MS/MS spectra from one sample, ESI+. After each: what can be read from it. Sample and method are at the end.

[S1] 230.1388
72.0812=0.16(C4H10N+ (C7H10O4 lost)) 74.0604=0.05(C3H8NO+ (C8H12O3 lost)) 101.0597=0.05(C5H9O2+ (C6H11NO2 lost)) 112.0759=0.05(C6H10NO+ (C5H10O3 lost)) 156.1023=1.00(C8H14NO2+ (C3H6O2 lost)) 169.0859=0.06(C9H13O3+ (C2H7NO lost)) 174.1125=0.81(C8H16NO3+ (C3H4O lost)) 192.9118=0.05 230.1392=0.28(C11H20NO4+ precursor)
Which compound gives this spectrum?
Ion formula probably C11H20NO4+. Another ion of the same compound would help confirm this. It comes off at 2.1 min.

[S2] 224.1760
93.0698=0.04 109.0762=1.00(C6H9N2+ (C6H13NO lost)) 110.0795=0.02 126.1027=0.46(C6H12N3+ (C6H10O lost)) 141.9595=0.02 165.0547=0.03 180.1020=0.08 206.1648=0.08(C12H20N3+ (H2O lost)) 224.1761=0.50(C12H22N3O+ precursor)
Best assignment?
Ion C12H22N3O+, likely [M+H]+ of C12H21N3O; structure open. It comes off at 2.1 min.

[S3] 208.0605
84.9599=0.21 125.9866=0.03 143.9970=0.08 149.0601=0.09(C9H9O2+ (CHNO2 lost)) 162.0552=1.00(C9H8NO2+ (CH2O2 lost)) 163.0586=0.05 208.0610=0.16(C10H10NO4+ precursor)
What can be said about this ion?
Ion C10H10NO4+, likely [M+H]+ of C10H9NO4; structure open. It comes off at 1.5 min.

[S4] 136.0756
55.9350=0.12 72.9375=0.09 76.9333=0.30 84.8766=0.07 90.9475=0.08 91.0543=0.99(C7H7+ (CH3NO lost)) 117.9595=0.18 119.0493=0.40(C8H7O+ (NH3 lost)) 136.0757=1.00(C8H10NO+ precursor)
Annotation?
Composition C8H10NO+; not identified further. It comes off at 1.9 min.

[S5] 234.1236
146.0596=0.05(C9H8NO+ (C3H8N2O lost)) 171.0916=0.04(C11H11N2+ (CH5NO2 lost)) 173.0952=0.03 176.9646=0.03 198.1025=0.15(C12H12N3+ (2 H2O lost)) 216.0480=0.04 216.1135=0.84(C12H14N3O+ (H2O lost)) 217.1192=0.03 234.1239=1.00(C12H16N3O2+ precursor)
Identity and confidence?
Ion formula probably C12H16N3O2+. It comes off at 2.3 min.

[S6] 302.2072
70.8908=0.04 72.0812=0.65(C4H10N+) 86.0967=0.07(C5H12N+) 102.0756=0.04 143.1180=1.00(C7H15N2O+ (C7H13NO3 lost)) 171.1131=0.42(C8H15N2O2+ (C6H13NO2 lost))
Which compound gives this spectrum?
Ion C14H28N3O4+, likely [M+H]+ of C14H27N3O4; structure open. It comes off at 2.1 min.
Possible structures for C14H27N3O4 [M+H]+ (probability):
17% Ala-Val-Ile, CCC(C)C(NC(=O)C(NC(=O)C(C)N)C(C)C)C(=O)O
12% Ala-Val-Leu, CC(C)CC(NC(=O)C(NC(=O)C(C)N)C(C)C)C(=O)O
71% not listed

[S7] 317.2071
70.0660=0.05(C4H8N+) 70.0947=0.04 79.9441=0.05 84.0810=1.00(C5H10N+) 86.0965=0.06(C5H12N+) 129.1023=0.62(C6H13N2O+ (C9H16O4 lost)) 130.0869=0.25(C6H12NO2+ (C9H17NO3 lost)) 143.0583=0.05 147.1133=0.18(C6H15N2O2+ (C9H14O3 lost)) 253.1923=0.06(C14H25N2O2+ (CH2O2 + H2O lost)) 281.1859=0.12(C15H25N2O3+ (2 H2O lost)) 317.2083=0.68(C15H29N2O5+ precursor)
Which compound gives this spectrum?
Ion C15H29N2O5+, likely [M+H]+ of C15H28N2O5; structure open. It comes off at 2.2 min.
Possible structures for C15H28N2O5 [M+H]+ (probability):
17% 9-[[(1S)-5-amino-1-carboxypentyl]amino]-9-oxononanoic acid, NCCCCC(NC(=O)CCCCCCCC(=O)O)C(=O)O (in silico)
11% 9-[[(5S)-5-amino-5-carboxypentyl]amino]-9-oxononanoic acid, NC(CCCCNC(=O)CCCCCCCC(=O)O)C(=O)O
72% not listed

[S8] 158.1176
55.0548=0.06(C4H7+ (C4H9NO2 lost)) 55.9349=0.01 57.0340=0.03(C3H5O+ (C5H11NO lost)) 69.0703=0.17(C5H9+ (C3H7NO2 lost)) 70.0655=0.02(C4H8N+ (C4H8O2 lost)) 76.9334=0.01 95.0857=0.02(C7H11+ (CH5NO2 lost)) 97.0649=0.43(C6H9O+ (C2H7NO lost)) 97.1013=0.12(C7H13+ (CH3NO2 lost)) 112.1120=0.02 117.9596=0.03 125.0023=0.02 140.1069=0.04(C8H14NO+ (H2O lost)) 158.1177=1.00(C8H16NO2+ precursor)
Which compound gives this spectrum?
Composition C8H16NO2+; not identified further. It comes off at 2.0 min.

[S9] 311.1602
55.0547=0.03(C4H7+) 78.0584=0.01 82.0654=0.01(C5H8N+) 83.0496=0.02(C5H7O+) 86.0967=0.01(C5H12N+) 101.0599=0.04(C5H9O2+) 111.0554=0.01(C5H7N2O+) 112.0394=0.01(C5H6NO2+ (C10H17NO3 lost)) 149.0711=0.01(C8H9N2O+ (C7H14O4 lost)) 177.9276=0.01 193.0974=0.11(C10H13N2O2+ (C5H10O3 lost)) 193.1330=0.01(C11H17N2O+ (C4H6O4 lost)) 211.1081=0.11(C10H15N2O3+ (C5H8O2 lost)) 293.1505=0.04(C15H21N2O4+ (H2O lost)) 311.1602=1.00(C15H23N2O5+ precursor)
What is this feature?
Ion formula probably C15H23N2O5+. It comes off at 2.3 min.
Possible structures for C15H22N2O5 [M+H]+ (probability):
31% 5-[[3-(4-carboxybutoxy)-2-pyridinyl]amino]pentanoic acid, O=C(O)CCCCNc1ncccc1OCCCCC(=O)O
3% O=C(O)CCCCN(CCCCC(=O)O)c1ncccc1O (in silico)
66% not listed

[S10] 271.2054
84.9600=0.18 95.0853=0.09(C7H11+ (C12H16O lost)) 105.0701=0.10(C8H9+ (C11H18O lost)) 145.1012=0.10(C11H13+ (C8H14O lost)) 147.1164=0.13(C11H15+ (C8H12O lost)) 153.0541=0.10 157.1008=0.08(C12H13+ (C7H14O lost)) 171.1160=0.10 174.9013=0.08 175.1113=0.07(C12H15O+ (C7H12 lost)) 192.9110=0.36 197.1324=0.12(C15H17+ (C4H10O lost)) 248.9007=0.18 253.1952=0.46(C19H25+ (H2O lost)) 271.2058=1.00(C19H27O+ precursor)
Identity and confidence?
Composition C19H27O+; not identified further. It comes off at 2.2 min.
Possible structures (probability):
11% CC1=CC2=CCC3C(CCC4(C)C(=O)CCC34)C2CC1 as [M+H]+
8% Dehydroepiandrosterone, CC12CCC3C(CC=C4CC(O)CCC43C)C1CCC2=O as [M+H-H2O]+
8% C=C1CCC2C(=CCC3C2CCC2(C)C(=O)CCC32)C1 as [M+H]+
6% Androsta-3,5-dien-17-one, CC12CCC3C(CC=C4C=CCCC43C)C1CCC2=O as [M+H]+
4% androstanedione, CC12CCC3C(CCC4CC(=O)CCC43C)C1CCC2=O as [M+H-H2O]+
63% not listed

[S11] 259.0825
55.9001=0.01 92.0165=0.01 170.0721=0.01(C10H8N3+ (C2H3NO3 lost)) 188.0819=0.15(C10H10N3O+ (C2HNO2 lost)) 214.0612=0.01(C11H8N3O2+ (CH3NO lost)) 216.0769=0.03(C11H10N3O2+ (HNCO lost)) 232.0719=0.12(C11H10N3O3+ (HCN lost)) 234.0865=0.01 259.0826=1.00(C12H11N4O3+ precursor)
What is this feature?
Ion C12H11N4O3+, likely [M+H]+ of C12H10N4O3; structure open. It comes off at 2.4 min.
Possible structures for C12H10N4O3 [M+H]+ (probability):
10% 8-methoxy-7-methyl-1H-benzo[g]pteridine-2,4-dione, COc1cc2nc3[nH]c(=O)[nH]c(=O)c3nc2cc1C
7% 11-hydroxylumichrome, Cc1cc2nc3[nH]c(=O)[nH]c(=O)c3nc2cc1CO
83% not listed

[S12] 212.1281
61.9732=0.05 86.0965=0.08(C5H12N+ (C6H6O3 lost)) 88.0760=0.08(C4H10NO+ (C7H8O2 lost)) 100.0757=0.06(C5H10NO+ (C6H8O2 lost)) 101.0598=0.04(C5H9O2+ (C6H9NO lost)) 110.0610=0.06(C6H8NO+ (C5H10O2 lost)) 112.0761=0.07(C6H10NO+ (C5H8O2 lost)) 138.1286=0.05(C9H16N+ (C2H2O3 lost)) 145.0514=0.05 150.0913=0.07(C9H12NO+ (C2H6O2 lost)) 166.1233=0.39(C10H16NO+ (CH2O2 lost)) 176.1484=0.05 212.1285=1.00(C11H18NO3+ precursor)
What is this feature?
Composition C11H18NO3+; not identified further. It comes off at 2.0 min.

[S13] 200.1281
72.0810=0.09(C4H10N+ (C6H8O3 lost)) 74.0968=0.64(C4H12N+ (C6H6O3 lost)) 100.0758=0.11(C5H10NO+ (C5H8O2 lost)) 113.9637=0.38 128.9511=0.10 131.9743=0.20 134.1134=0.04 135.9462=0.06 146.9614=0.07 153.9577=0.06 155.9748=0.29 177.9568=0.19 182.1178=1.00(C10H16NO2+ (H2O lost)) 200.1281=0.71(C10H18NO3+ precursor)
Annotation?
Composition C10H18NO3+; not identified further. It comes off at 1.9 min.

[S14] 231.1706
55.0548=0.03 58.9756=0.02 72.0812=1.00(C4H10N+ (C7H13NO3 lost)) 84.9601=0.13 86.0967=0.05(C5H12N+ (C6H11NO3 lost)) 125.0073=0.03 132.1020=0.04 192.9111=0.12
Annotation?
Ion C11H23N2O3+, likely [M+H]+ of C11H22N2O3; structure open. Likely class: Carboxylic acids and derivatives. It comes off at 1.2 min.
Possible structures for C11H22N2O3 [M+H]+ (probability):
8% Valylleucine, CC(C)CC(NC(=O)C(N)C(C)C)C(=O)O
5% ValylIsoleucine, CCC(C)C(NC(=O)C(N)C(C)C)C(=O)O
87% not listed

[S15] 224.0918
77.9559=0.03 93.0697=0.04 109.0761=0.17 121.0647=0.03 122.0605=0.03 126.1031=0.05 159.9702=0.03 164.0708=1.00(C9H10NO2+ (C2H4O2 lost)) 165.0548=0.06(C9H9O3+ (C2H5NO lost)) 177.0912=0.03 182.0811=0.04(C9H12NO3+ (C2H2O lost)) 224.0924=0.14(C11H14NO4+ precursor)
Annotation?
Composition C11H14NO4+; not identified further. It comes off at 2.3 min.

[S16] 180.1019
55.0548=0.31(C4H7+ (C6H7NO2 lost)) 56.9653=0.16 59.0496=0.05(C3H7O+ (C7H7NO lost)) 72.9376=0.03 80.0497=1.00(C5H6N+ (C5H8O2 lost)) 81.0532=0.03 83.0494=0.15(C5H7O+ (C5H7NO lost)) 94.0653=0.10(C6H8N+ (C4H6O2 lost)) 97.9916=0.05 101.0598=0.58(C5H9O2+ (C5H5N lost)) 113.9639=0.04 116.0021=0.04 116.9722=0.06 120.0810=0.09(C8H10N+ (C2H4O2 lost)) 134.0965=0.03 150.0916=0.14(C9H12NO+ (CH2O lost)) 180.1021=0.96(C10H14NO2+ precursor)
What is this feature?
Composition C10H14NO2+; not identified further. It comes off at 2.4 min.
Possible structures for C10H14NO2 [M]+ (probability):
29% carboxybutylpyridinium, O=C(O)CCCC[n+]1ccccc1
71% not listed

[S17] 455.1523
72.0811=0.02 185.0421=0.47(C6H10NaO5+) 293.0996=0.02 347.0953=1.00(C12H20NaO10+ (C7H8O lost)) 348.0984=0.07 455.1524=0.98(C19H28NaO11+ precursor)
What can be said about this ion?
Ion C19H28NaO11+, likely [M+Na]+ of C19H28O11; structure open. It comes off at 2.2 min.
Possible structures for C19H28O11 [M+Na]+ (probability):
11% Cc1ccc(OC2OC(CO)C(O)C(O)C2OC2OC(CO)C(O)C(O)C2O)cc1 (in silico)
5% OCC1OC(OC2C(CO)OC(OCc3ccccc3)C(O)C2O)C(O)C(O)C1O
84% not listed

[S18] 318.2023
60.0449=0.03 72.0811=0.18(C4H10N+) 86.0968=0.08(C5H12N+) 87.0556=0.09(C3H7N2O+) 114.0915=0.07(C6H12NO+) 132.1022=0.03 159.1130=1.00(C7H15N2O2+ (C7H13NO3 lost)) 187.1079=0.19(C8H15N2O3+ (C6H13NO2 lost))
Annotation?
Ion C14H28N3O5+, likely [M+H]+ of C14H27N3O5; structure open. Likely class: Carboxylic acids and derivatives. It comes off at 2.1 min.
Possible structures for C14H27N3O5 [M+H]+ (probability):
15% Ser-Val-Leu, CC(C)CC(NC(=O)C(NC(=O)C(N)CO)C(C)C)C(=O)O
12% Ser-Val-Ile, CCC(C)C(NC(=O)C(NC(=O)C(N)CO)C(C)C)C(=O)O
73% not listed

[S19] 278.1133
198.1025=0.06(C12H12N3+ (CH4O4 lost)) 216.1135=1.00(C12H14N3O+ (CH2O3 lost)) 217.1158=0.07 242.0927=0.27(C13H12N3O2+ (2 H2O lost)) 260.1032=0.18(C13H14N3O3+ (H2O lost)) 278.1134=0.13(C13H16N3O4+ precursor)
Annotation?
Ion C13H16N3O4+, likely [M+H]+ of C13H15N3O4; structure open. It comes off at 2.3 min.

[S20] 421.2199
403.2091=0.11(C21H32NaO6+ (H2O lost)) 404.2120=0.02 412.4474=0.01 421.2197=1.00(C21H34NaO7+ precursor)
Annotation?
Composition C21H34NaO7+; not identified further. It comes off at 2.1 min.

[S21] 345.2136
72.0811=0.61(C4H10N+) 81.9168=0.05 86.0967=0.10(C5H12N+) 115.9152=0.06 127.0865=0.08(C6H11N2O+) 135.0524=0.05 141.0423=0.05 141.1033=0.20(C7H13N2O+) 141.1636=0.04(C10H21+) 169.0973=0.25(C8H13N2O2+ (C7H16N2O3 lost)) 186.1235=1.00(C8H16N3O2+ (C7H13NO3 lost)) 200.1406=0.05 214.1192=0.21(C9H16N3O3+ (C6H13NO2 lost)) 327.8076=0.05
Annotation?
Ion C15H29N4O5+, likely [M+H]+ of C15H28N4O5; structure open. It comes off at 2.1 min.
Possible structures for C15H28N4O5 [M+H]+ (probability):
11% Asn-Val-Ile, CCC(C)C(NC(=O)C(NC(=O)C(N)CC(N)=O)C(C)C)C(=O)O
5% Asn-Val-Leu, CC(C)CC(NC(=O)C(NC(=O)C(N)CC(N)=O)C(C)C)C(=O)O
84% not listed

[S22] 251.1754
71.0858=0.05(C5H11+ (C9H12N2O2 lost)) 86.0601=0.05(C4H8NO+ (C10H15NO lost)) 94.9723=0.02 107.0494=0.04(C7H7O+ (C7H16N2O lost)) 120.0810=0.03(C8H10N+ (C6H13NO2 lost)) 129.8512=0.03 135.0919=0.32(C8H11N2+ (C6H12O2 lost)) 158.9286=0.03 163.0867=0.41(C9H11N2O+ (C5H12O lost)) 178.2268=0.03 181.0977=0.35(C9H13N2O2+ (C5H10 lost)) 232.9288=0.07 251.1757=1.00(C14H23N2O2+ precursor)
What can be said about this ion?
Ion C14H23N2O2+, likely [M+H]+ of C14H22N2O2; structure open. It comes off at 2.1 min.

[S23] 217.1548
52.9291=0.03 86.0966=0.80(C5H12N+ (C5H9NO3 lost)) 91.0478=0.04 91.9138=0.03 146.1176=1.00(C7H16NO2+ (C3H5NO lost)) 157.1341=0.19(C8H17N2O+ (C2H4O2 lost)) 194.9440=0.05
Best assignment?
Ion C10H21N2O3+, likely [M+H]+ of C10H20N2O3; structure open. Likely class: Carboxylic acids and derivatives. It comes off at 2.0 min.

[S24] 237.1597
55.0549=0.30(C4H7+ (C9H14N2O2 lost)) 58.0893=0.04 83.0497=0.07(C5H7O+ (C8H14N2O lost)) 84.9600=0.06 101.0598=0.54(C5H9O2+ (C8H12N2 lost)) 120.0808=0.10(C8H10N+ (C5H11NO2 lost)) 137.1075=0.72(C8H13N2+ (C5H8O2 lost)) 147.9233=0.04 237.1601=1.00(C13H21N2O2+ precursor)
Best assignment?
Composition C13H21N2O2+; not identified further. It comes off at 1.4 min.

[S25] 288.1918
55.0546=0.04 72.0811=0.32(C4H10N+) 86.0966=0.22(C5H12N+) 90.9767=0.18 91.9136=0.03 129.1022=1.00(C6H13N2O+ (C7H13NO3 lost)) 132.1022=0.05(C6H14NO2+ (C7H12N2O2 lost)) 157.0976=0.22(C7H13N2O2+ (C6H13NO2 lost))
What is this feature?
Ion C13H26N3O4+, likely [M+H]+ of C13H25N3O4; structure open. Likely class: Carboxylic acids and derivatives. It comes off at 2.1 min.
Possible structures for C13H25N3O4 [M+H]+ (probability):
32% Gly-Val-Leu, CC(C)CC(NC(=O)C(NC(=O)CN)C(C)C)C(=O)O
7% Gly-Val-Ile, CCC(C)C(NC(=O)C(NC(=O)CN)C(C)C)C(=O)O
61% not listed

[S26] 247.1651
56.0501=0.07(C3H6N+ (C8H17NO4 lost)) 70.0654=0.09(C4H8N+ (C7H15NO4 lost)) 74.0604=0.60(C3H8NO+ (C8H15NO3 lost)) 86.0967=0.55(C5H12N+ (C6H11NO4 lost)) 146.1178=1.00(C7H16NO2+ (C4H7NO2 lost)) 187.1449=0.21(C9H19N2O2+ (C2H4O2 lost)) 202.9929=0.06
What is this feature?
Ion C11H23N2O4+, likely [M+H]+ of C11H22N2O4; structure open. It comes off at 2.2 min.
Possible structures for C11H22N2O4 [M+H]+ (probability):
10% COC(=O)C(CC(C)C)NC(=O)C(N)C(C)O (in silico)
3% CCC(C)C(NC(=O)C(N)C(C)O)C(=O)OC (in silico)
87% not listed

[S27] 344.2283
72.0811=0.19 89.0599=1.00(C4H9O2+ (piece *CCOCCO)) 114.1455=0.03 133.0861=0.52(C6H13O3+ (piece *CCOCCOCCO)) 134.0897=0.02 169.0982=0.03 177.1128=0.07(C8H17O4+ (piece *CCOCCOCCOCCO)) 297.1798=0.04 327.2005=0.18(C14H31O8+ (NH3 lost)) 341.1590=0.03
Which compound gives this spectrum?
heptaethylene glycol, OCCOCCOCCOCCOCCOCCOCCO; C14H30O8, [M+NH4]+. No standard was run. It comes off at 2.2 min.
Possible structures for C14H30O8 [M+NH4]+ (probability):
94% heptaethylene glycol, OCCOCCOCCOCCOCCOCCOCCO
6% not listed

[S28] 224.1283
93.0701=0.09(C7H9+ (C5H9NO3 lost)) 108.0004=0.04 109.0761=0.33 121.0651=0.07(C8H9O+ (C4H9NO2 lost)) 126.1023=0.07 141.9584=0.07 153.1021=0.06 153.9585=0.04 155.9758=0.06 159.9685=0.05 162.8338=0.04 164.0706=1.00(C9H10NO2+ (C3H8O lost)) 165.0545=0.07(C9H9O3+ (C3H9N lost)) 192.1368=0.05 224.1283=0.49(C12H18NO3+ precursor)
Which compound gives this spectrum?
Composition C12H18NO3+; not identified further. Another ion of the same compound would help confirm this. It comes off at 2.3 min.

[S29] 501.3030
72.0815=0.05(C4H10N+) 83.0609=0.05(C4H7N2+) 84.0448=0.09(C4H6NO+) 86.0966=0.92(C5H12N+) 101.0714=0.08(C4H9N2O+) 129.0663=0.10(C5H9N2O2+) 130.0503=0.44(C5H8NO3+) 141.0667=0.06(C6H9N2O2+) 147.0766=1.00(C5H11N2O3+) 196.1448=0.50(C10H18N3O+) 197.1297=0.31 214.1557=0.34(C10H20N3O2+) 224.1404=0.30(C11H18N3O2+) 242.1508=0.24(C11H20N3O3+) 243.1340=0.06(C11H19N2O4+) 260.1599=0.37(C11H22N3O4+) 264.7563=0.05 355.2359=0.21
Annotation?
Ion C22H41N6O7+, likely [M+H]+ of C22H40N6O7; structure open. It comes off at 2.3 min.
Possible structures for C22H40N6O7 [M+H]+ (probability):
11% CC(C)CC(NC(=O)C(N)CCC(N)=O)C(=O)NC(CC(C)C)C(=O)NC(CCC(N)=O)C(=O)O (in silico)
4% CCC(C)C(NC(=O)C(N)CCC(N)=O)C(=O)NC(CC(C)C)C(=O)NC(CCC(N)=O)C(=O)O (in silico)
85% not listed

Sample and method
Organism or sample type: Rattus norvegicus
Acquired on: Q Exactive
Preparation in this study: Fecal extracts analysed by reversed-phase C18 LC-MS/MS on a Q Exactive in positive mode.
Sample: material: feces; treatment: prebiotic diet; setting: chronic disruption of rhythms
Dataset: ONR Primary - Rat - fecal
